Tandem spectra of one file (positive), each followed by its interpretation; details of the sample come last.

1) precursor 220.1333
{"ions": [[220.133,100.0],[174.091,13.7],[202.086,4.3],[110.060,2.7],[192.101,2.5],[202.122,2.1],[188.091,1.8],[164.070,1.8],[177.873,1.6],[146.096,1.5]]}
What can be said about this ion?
Ion formula C13H18NO2+; adduct and structure open. (p = 1.00). Retention time: 1.5 min.
Fragment ions: 110.060 C6H8NO+; 146.096 C10H12N+ (loss of C3H6O2); 164.070 C9H10NO2+ (loss of C4H8); 174.091 C11H12NO+ (loss of C2H6O); 220.133 C13H18NO2+ (precursor)

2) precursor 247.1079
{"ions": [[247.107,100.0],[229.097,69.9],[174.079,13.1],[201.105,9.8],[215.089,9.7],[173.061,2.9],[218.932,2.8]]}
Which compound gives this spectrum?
Likely formula C13H14N2O3 ([M+H]+, ion C13H15N2O3+). (p = 0.90). Retention time: 1.5 min.
Fragment ions: 173.061 C11H9O2+ (loss of C2H6N2O); 174.079 C10H10N2O+•; 229.097 C13H13N2O2+ (loss of H2O); 247.107 C13H15N2O3+ (precursor)

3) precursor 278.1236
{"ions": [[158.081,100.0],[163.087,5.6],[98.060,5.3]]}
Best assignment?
Likely formula C11H19NO7 ([M+H]+, ion C11H20NO7+). Class: Carboxylic acids and derivatives. (p = 0.97). Retention time: 1.9 min.
Fragment ions: 98.060 C5H8NO+; 158.081 C7H12NO3+

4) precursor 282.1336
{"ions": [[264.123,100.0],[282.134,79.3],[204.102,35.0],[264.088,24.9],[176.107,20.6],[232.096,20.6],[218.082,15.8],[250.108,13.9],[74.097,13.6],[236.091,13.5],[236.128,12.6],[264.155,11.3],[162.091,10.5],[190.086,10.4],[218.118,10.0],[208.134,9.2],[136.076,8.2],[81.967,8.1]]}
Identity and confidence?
Likely formula C14H19NO5 ([M+H]+, ion C14H20NO5+). (p = 0.92). Retention time: 2.0 min.
Fragment ions: 74.097 C4H12N+; 136.076 C8H10NO+; 176.107 C11H14NO+; 190.086 C11H12NO2+ (loss of C3H8O3); 204.102 C12H14NO2+ (loss of C2H6O3); 208.134 C12H18NO2+ (loss of C2H2O3); 218.082 C12H12NO3+ (loss of C2H8O2); 218.118 C13H16NO2+ (loss of CH2O2 + H2O); 236.128 C13H18NO3+ (loss of CH2O2); 250.108 C13H16NO4+ (loss of CH4O); 264.123 C14H18NO4+ (loss of H2O); 282.134 C14H20NO5+ (precursor)

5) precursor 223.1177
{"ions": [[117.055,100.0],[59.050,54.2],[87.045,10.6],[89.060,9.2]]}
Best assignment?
Likely formula C9H18O6 ([M+H]+, ion C9H19O6+). (p = 0.97). Retention time: 2.1 min.
Candidates for C9H18O6 [M+H]+, with the chance of each: 0.22 methyl 2-[2-[2-(2-hydroxyethoxy)ethoxy]ethoxy]acetate, COC(=O)COCCOCCOCCO; 0.12 2-[2-(2-hydroxyethoxy)ethoxy]ethyl 2-methoxyacetate, COCC(=O)OCCOCCOCCO; 0.66 something else
Fragment ions: 59.050 C3H7O+; 87.045 C4H7O2+; 89.060 C4H9O2+; 117.055 C5H9O3+

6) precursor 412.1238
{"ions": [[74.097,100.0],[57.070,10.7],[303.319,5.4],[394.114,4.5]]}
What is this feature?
Level 4: C18H22NO10+. Retention time: 2.3 min.
Fragment ions: 57.070 C4H9+; 74.097 C4H12N+; 394.114 C18H20NO9+ (loss of H2O)

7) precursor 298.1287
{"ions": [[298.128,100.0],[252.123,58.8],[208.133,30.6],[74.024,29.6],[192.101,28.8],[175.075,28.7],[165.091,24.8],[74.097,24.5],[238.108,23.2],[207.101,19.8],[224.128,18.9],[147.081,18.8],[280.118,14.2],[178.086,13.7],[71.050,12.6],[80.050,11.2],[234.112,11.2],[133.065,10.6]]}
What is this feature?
Likely formula C14H19NO6 ([M+H]+, ion C14H20NO6+). Class: Carboxylic acids and derivatives. (p = 0.93). Retention time: 2.3 min.
Fragment ions: 71.050 C4H7O+; 74.024 C2H4NO2+; 74.097 C4H12N+; 80.050 C5H6N+; 133.065 C9H9O+; 147.081 C10H11O+; 165.091 C10H13O2+; 175.075 C11H11O2+; 178.086 C10H12NO2+; 192.101 C11H14NO2+; 207.101 C12H15O3+ (loss of C2H5NO3); 208.133 C12H18NO2+ (loss of C2H2O4); 224.128 C12H18NO3+ (loss of C2H2O3); 238.108 C12H16NO4+ (loss of C2H4O2); 252.123 C13H18NO4+ (loss of CH2O2); 298.128 C14H20NO6+ (precursor)

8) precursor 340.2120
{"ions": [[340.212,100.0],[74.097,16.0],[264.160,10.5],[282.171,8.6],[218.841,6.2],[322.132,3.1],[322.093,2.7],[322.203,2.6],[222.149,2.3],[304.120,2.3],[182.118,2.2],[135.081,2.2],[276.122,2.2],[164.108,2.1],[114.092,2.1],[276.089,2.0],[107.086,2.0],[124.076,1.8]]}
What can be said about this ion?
Tentative composition C18H30NO5+. (p = 0.76). Retention time: 2.4 min.
Fragment ions: 74.097 C4H12N+; 107.086 C8H11+; 114.092 C6H12NO+; 124.076 C7H10NO+; 135.081 C9H11O+; 164.108 C10H14NO+; 182.118 C10H16NO2+; 222.149 C13H20NO2+; 264.160 C15H22NO3+ (loss of C3H8O2); 282.171 C15H24NO4+ (loss of C3H6O); 322.203 C18H28NO4+ (loss of H2O); 340.212 C18H30NO5+ (precursor)

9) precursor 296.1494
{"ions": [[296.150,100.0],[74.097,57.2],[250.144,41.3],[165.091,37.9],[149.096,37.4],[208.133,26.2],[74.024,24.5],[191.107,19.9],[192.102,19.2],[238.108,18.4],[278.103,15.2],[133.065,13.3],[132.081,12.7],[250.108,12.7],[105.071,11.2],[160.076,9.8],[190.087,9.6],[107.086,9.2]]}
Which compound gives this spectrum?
Likely formula C15H21NO5 ([M+H]+, ion C15H22NO5+). (p = 0.95). Retention time: 2.4 min.
Fragment ions: 74.024 C2H4NO2+; 74.097 C4H12N+; 105.071 C8H9+; 107.086 C8H11+; 132.081 C9H10N+; 133.065 C9H9O+; 149.096 C10H13O+; 160.076 C10H10NO+; 165.091 C10H13O2+; 190.087 C11H12NO2+; 191.107 C12H15O2+; 192.102 C11H14NO2+; 208.133 C12H18NO2+ (loss of C3H4O3); 238.108 C12H16NO4+ (loss of C3H6O); 250.108 C13H16NO4+ (loss of C2H6O); 250.144 C14H20NO3+ (loss of CH2O2); 296.150 C15H22NO5+ (precursor)

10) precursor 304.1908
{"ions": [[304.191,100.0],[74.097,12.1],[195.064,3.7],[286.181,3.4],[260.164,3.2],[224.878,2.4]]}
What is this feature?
Ion formula C18H26NO3+; adduct and structure open. (p = 0.94). Retention time: 2.5 min.
Fragment ions: 74.097 C4H12N+; 286.181 C18H24NO2+ (loss of H2O); 304.191 C18H26NO3+ (precursor)

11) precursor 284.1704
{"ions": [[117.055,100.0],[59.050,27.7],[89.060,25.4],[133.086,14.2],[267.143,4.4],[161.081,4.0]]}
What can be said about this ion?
Likely formula C11H22O7 ([M+NH4]+, ion C11H26NO7+). (p = 0.99). Retention time: 2.6 min.
Candidates for C11H22O7 [M+NH4]+, with the chance of each: 0.19 COC(=O)COCCOCCOCCOCCO; 0.81 something else
Fragment ions: 59.050 C3H7O+; 89.060 C4H9O2+; 117.055 C5H9O3+; 133.086 C6H13O3+

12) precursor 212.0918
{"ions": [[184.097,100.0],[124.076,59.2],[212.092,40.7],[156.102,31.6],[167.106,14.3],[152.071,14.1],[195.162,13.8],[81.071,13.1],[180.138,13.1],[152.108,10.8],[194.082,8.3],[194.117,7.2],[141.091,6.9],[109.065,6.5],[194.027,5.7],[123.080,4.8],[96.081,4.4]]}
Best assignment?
Ion formula C10H14NO4+; adduct and structure open. (p = 0.99). Retention time: 2.7 min.
Fragment ions: 81.071 C6H9+; 96.081 C6H10N+; 109.065 C7H9O+; 123.080 C8H11O+ (loss of C2H3NO3); 124.076 C7H10NO+ (loss of C3H4O3); 141.091 C8H13O2+ (loss of C2HNO2); 152.071 C8H10NO2+ (loss of C2H4O2); 156.102 C8H14NO2+ (loss of C2O2); 184.097 C9H14NO3+ (loss of CO); 194.082 C10H12NO3+ (loss of H2O); 212.092 C10H14NO4+ (precursor)

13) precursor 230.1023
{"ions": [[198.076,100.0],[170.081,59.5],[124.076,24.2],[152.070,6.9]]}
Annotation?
Likely formula C10H15NO5 ([M+H]+, ion C10H16NO5+). (p = 0.95). Retention time: 2.8 min.
Fragment ions: 124.076 C7H10NO+; 152.070 C8H10NO2+ (loss of C2H6O3); 170.081 C8H12NO3+ (loss of C2H4O2); 198.076 C9H12NO4+ (loss of CH4O)

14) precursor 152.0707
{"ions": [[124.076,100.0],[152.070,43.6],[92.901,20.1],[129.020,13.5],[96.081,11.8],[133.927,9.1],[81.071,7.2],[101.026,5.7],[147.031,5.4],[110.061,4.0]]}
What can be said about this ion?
Ion formula C8H10NO2+; adduct and structure open. (p = 1.00). Retention time: 3.0 min.
Fragment ions: 81.071 C6H9+ (loss of C2HNO2); 96.081 C6H10N+ (loss of C2O2); 110.061 C6H8NO+ (loss of C2H2O); 124.076 C7H10NO+ (loss of CO); 152.070 C8H10NO2+ (precursor)

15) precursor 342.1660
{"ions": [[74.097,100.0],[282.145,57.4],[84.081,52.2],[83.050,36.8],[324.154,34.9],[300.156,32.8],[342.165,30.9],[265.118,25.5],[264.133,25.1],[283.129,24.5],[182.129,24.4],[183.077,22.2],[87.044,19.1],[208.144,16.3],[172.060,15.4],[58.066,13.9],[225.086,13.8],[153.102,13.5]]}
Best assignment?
Tentative composition C15H24N3O6+. (p = 0.79). Retention time: 3.3 min.
Fragment ions: 58.066 C3H8N+; 74.097 C4H12N+; 83.050 C5H7O+; 84.081 C5H10N+; 87.044 C4H7O2+; 153.102 C8H13N2O+; 172.060 C7H10NO4+; 182.129 C9H16N3O+; 183.077 C8H11N2O3+; 282.145 C13H20N3O4+ (loss of C2H4O2); 283.129 C13H19N2O5+ (loss of C2H5NO); 300.156 C13H22N3O5+ (loss of C2H2O); 342.165 C15H24N3O6+ (precursor)

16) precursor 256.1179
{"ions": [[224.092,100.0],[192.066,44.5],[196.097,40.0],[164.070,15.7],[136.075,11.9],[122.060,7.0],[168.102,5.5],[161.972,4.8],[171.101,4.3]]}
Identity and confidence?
Likely formula C12H17NO5 ([M+H]+, ion C12H18NO5+). (p = 0.94). Retention time: 3.9 min.
Candidates for C12H17NO5 [M+H]+, with the chance of each: 0.08 COC(=O)CCC1(C)C=C(CC(=O)OC)NC1=O; 0.06 COC(=O)C=C1CNC(=O)C1(C)CCC(=O)OC; 0.04 COC(=O)CCC1C(=O)NC2(C)OC(=O)CC12C; 0.82 something else
Fragment ions: 122.060 C7H8NO+; 136.075 C8H10NO+; 164.070 C9H10NO2+ (loss of C3H8O3); 168.102 C9H14NO2+ (loss of C3H4O3); 171.101 C9H15O3+ (loss of C3H3NO2); 192.066 C10H10NO3+ (loss of C2H8O2); 196.097 C10H14NO3+ (loss of C2H4O2); 224.092 C11H14NO4+ (loss of CH4O)

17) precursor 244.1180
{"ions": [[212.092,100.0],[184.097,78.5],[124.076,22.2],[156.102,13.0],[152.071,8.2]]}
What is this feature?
Ion formula C11H18NO5+; adduct and structure open. Class: Carboxylic acids and derivatives. (p = 1.00). Retention time: 4.0 min.
Fragment ions: 124.076 C7H10NO+; 152.071 C8H10NO2+ (loss of C3H8O3); 156.102 C8H14NO2+ (loss of C3H4O3); 184.097 C9H14NO3+ (loss of C2H4O2); 212.092 C10H14NO4+ (loss of CH4O)

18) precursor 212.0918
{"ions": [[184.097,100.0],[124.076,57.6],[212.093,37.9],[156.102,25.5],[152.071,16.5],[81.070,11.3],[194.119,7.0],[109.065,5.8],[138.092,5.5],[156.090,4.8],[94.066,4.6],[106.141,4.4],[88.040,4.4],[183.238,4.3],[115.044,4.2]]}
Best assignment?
Ion formula C10H14NO4+; adduct and structure open. (p = 0.99). Retention time: 4.0 min.
Fragment ions: 81.070 C6H9+; 88.040 C3H6NO2+; 94.066 C6H8N+; 109.065 C7H9O+; 124.076 C7H10NO+ (loss of C3H4O3); 138.092 C8H12NO+ (loss of C2H2O3); 152.071 C8H10NO2+ (loss of C2H4O2); 156.102 C8H14NO2+ (loss of C2O2); 184.097 C9H14NO3+ (loss of CO); 212.093 C10H14NO4+ (precursor)

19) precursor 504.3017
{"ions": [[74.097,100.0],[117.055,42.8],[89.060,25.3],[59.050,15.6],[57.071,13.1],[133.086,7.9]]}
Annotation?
Ion formula C21H46NO12+; adduct and structure open. (p = 0.98). Retention time: 4.0 min.
Fragment ions: 57.071 C4H9+; 59.050 C3H7O+; 89.060 C4H9O2+; 117.055 C5H9O3+; 133.086 C6H13O3+

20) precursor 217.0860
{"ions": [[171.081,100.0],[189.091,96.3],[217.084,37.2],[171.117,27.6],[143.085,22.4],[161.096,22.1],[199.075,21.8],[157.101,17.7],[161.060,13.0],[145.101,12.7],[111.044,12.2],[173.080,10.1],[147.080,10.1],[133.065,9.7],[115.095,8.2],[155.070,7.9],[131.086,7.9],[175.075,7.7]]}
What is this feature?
Ion formula C13H13O3+; adduct and structure open. (p = 1.00). Retention time: 4.9 min.
Fragment ions: 111.044 C6H7O2+; 131.086 C10H11+ (loss of C3H2O3); 133.065 C9H9O+ (loss of C4H4O2); 143.085 C11H11+ (loss of C2H2O3); 145.101 C11H13+ (loss of C2O3); 147.080 C10H11O+ (loss of C3H2O2); 161.060 C10H9O2+ (loss of C3H4O); 161.096 C11H13O+ (loss of C2O2); 171.081 C12H11O+ (loss of CH2O2); 175.075 C11H11O2+ (loss of C2H2O); 189.091 C12H13O2+ (loss of CO); 199.075 C13H11O2+ (loss of H2O); 217.084 C13H13O3+ (precursor)

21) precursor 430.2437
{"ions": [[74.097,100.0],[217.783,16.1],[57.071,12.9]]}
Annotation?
No confident match or formula. Retention time: 5.4 min.

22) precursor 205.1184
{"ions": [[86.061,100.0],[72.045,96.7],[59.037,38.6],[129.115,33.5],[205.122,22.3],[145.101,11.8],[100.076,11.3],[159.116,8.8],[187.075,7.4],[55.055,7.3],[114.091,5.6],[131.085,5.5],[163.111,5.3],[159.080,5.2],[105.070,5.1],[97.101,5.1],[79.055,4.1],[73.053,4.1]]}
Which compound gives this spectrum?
Likely formula C8H16N2O4 ([M+H]+, ion C8H17N2O4+). (p = 0.95). Retention time: 5.8 min.
Candidates for C8H16N2O4 [M+H]+, with the chance of each: 0.37 (8-amino-8-oxooctyl) nitrate, NC(=O)CCCCCCCO[N+](=O)[O-]; 0.63 something else
Fragment ions: 55.055 C4H7+; 72.045 C3H6NO+; 79.055 C6H7+; 86.061 C4H8NO+; 97.101 C7H13+; 100.076 C5H10NO+; 114.091 C6H12NO+ (loss of C2H5NO3)

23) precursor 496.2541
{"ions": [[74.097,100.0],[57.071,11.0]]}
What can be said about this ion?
Ion formula C25H38NO9+; adduct and structure open. (p = 0.93). Retention time: 5.9 min.
Candidates for C25H37NO9 [M+H]+, with the chance of each: 0.10 CCC(C)NC(Cc1ccc(OC(=O)C(C)CC)c(OC(=O)C(C)CC)c1)(OC(=O)OC)C(=O)O; 0.04 CCC(C)NC(Cc1ccc(OC(=O)C(C)(C)C)c(OC(=O)C(C)(C)C)c1)(OC(=O)OC)C(=O)O; 0.04 CCC(C)NC(Cc1ccc(OC(=O)C(C)C)c(OC(=O)C(C)C)c1)(OC(=O)OC(C)C)C(=O)O; 0.04 CCOC(=O)OCC(C)C(c1ccc(OC(=O)C(C)(C)C)c(OC(=O)C(C)(C)C)c1)C(N)C(=O)O; 0.03 COC(=O)OC(C)C(C)C(c1ccc(OC(=O)C(C)(C)C)c(OC(=O)C(C)(C)C)c1)C(N)C(=O)O; 0.75 something else
Fragment ions: 57.071 C4H9+; 74.097 C4H12N+

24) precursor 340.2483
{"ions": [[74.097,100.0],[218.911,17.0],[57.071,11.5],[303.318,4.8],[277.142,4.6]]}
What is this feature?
Ion formula C19H34NO4+; adduct and structure open. (p = 1.00). Retention time: 5.9 min.
Fragment ions: 57.071 C4H9+

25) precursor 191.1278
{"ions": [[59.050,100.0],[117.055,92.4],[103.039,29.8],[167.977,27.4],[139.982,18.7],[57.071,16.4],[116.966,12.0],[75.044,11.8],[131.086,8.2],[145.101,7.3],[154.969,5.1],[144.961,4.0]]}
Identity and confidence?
Likely formula C9H18O4 ([M+H]+, ion C9H19O4+). (p = 0.91). Retention time: 6.0 min.
Fragment ions: 57.071 C4H9+; 59.050 C3H7O+; 75.044 C3H7O2+; 103.039 C4H7O3+ (loss of C5H12O); 117.055 C5H9O3+ (loss of C4H10O)

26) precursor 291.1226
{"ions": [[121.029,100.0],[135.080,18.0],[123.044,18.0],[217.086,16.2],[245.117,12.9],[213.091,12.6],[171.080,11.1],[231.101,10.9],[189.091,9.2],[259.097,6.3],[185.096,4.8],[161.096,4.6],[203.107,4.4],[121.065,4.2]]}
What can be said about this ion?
Likely formula C16H18O5 ([M+H]+, ion C16H19O5+). (p = 0.86). Retention time: 6.2 min.
Fragment ions: 121.029 C7H5O2+; 121.065 C8H9O+; 123.044 C7H7O2+; 135.080 C9H11O+; 161.096 C11H13O+; 171.080 C12H11O+; 185.096 C13H13O+; 189.091 C12H13O2+; 203.107 C13H15O2+ (loss of C3H4O3); 213.091 C14H13O2+ (loss of C2H6O3); 217.086 C13H13O3+ (loss of C3H6O2); 231.101 C14H15O3+ (loss of C2H4O2); 245.117 C15H17O3+ (loss of CH2O2); 259.097 C15H15O4+ (loss of CH4O)

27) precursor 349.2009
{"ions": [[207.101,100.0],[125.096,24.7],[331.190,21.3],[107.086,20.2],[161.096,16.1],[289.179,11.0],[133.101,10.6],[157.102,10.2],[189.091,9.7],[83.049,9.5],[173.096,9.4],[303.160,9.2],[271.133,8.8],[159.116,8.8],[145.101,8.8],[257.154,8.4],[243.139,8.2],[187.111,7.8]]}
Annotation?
Ion formula C20H29O5+; adduct and structure open. (p = 1.00). Retention time: 6.8 min.
Fragment ions: 83.049 C5H7O+; 107.086 C8H11+; 125.096 C8H13O+; 133.101 C10H13+; 145.101 C11H13+; 157.102 C12H13+; 161.096 C11H13O+; 173.096 C12H13O+; 189.091 C12H13O2+; 207.101 C12H15O3+; 243.139 C16H19O2+; 257.154 C17H21O2+ (loss of C3H8O3); 271.133 C17H19O3+ (loss of C3H10O2); 303.160 C18H23O4+ (loss of C2H6O)

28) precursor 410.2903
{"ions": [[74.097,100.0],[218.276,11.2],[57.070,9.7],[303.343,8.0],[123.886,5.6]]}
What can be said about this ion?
Ion formula C23H40NO5+; adduct and structure open. (p = 0.96). Retention time: 8.1 min.
Fragment ions: 57.070 C4H9+; 74.097 C4H12N+

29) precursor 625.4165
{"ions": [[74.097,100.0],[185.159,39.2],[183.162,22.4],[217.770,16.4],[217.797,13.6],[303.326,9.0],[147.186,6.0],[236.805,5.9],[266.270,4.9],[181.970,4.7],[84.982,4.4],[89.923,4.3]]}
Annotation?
No annotation. Retention time: 8.3 min.

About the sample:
Source given for the study: environmental samples
Instrument: Q Exactive
Material: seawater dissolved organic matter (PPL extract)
Method: LC-MS/MS positive mode, Q Exactive
Setting: shipboard incubation experiment
Dataset: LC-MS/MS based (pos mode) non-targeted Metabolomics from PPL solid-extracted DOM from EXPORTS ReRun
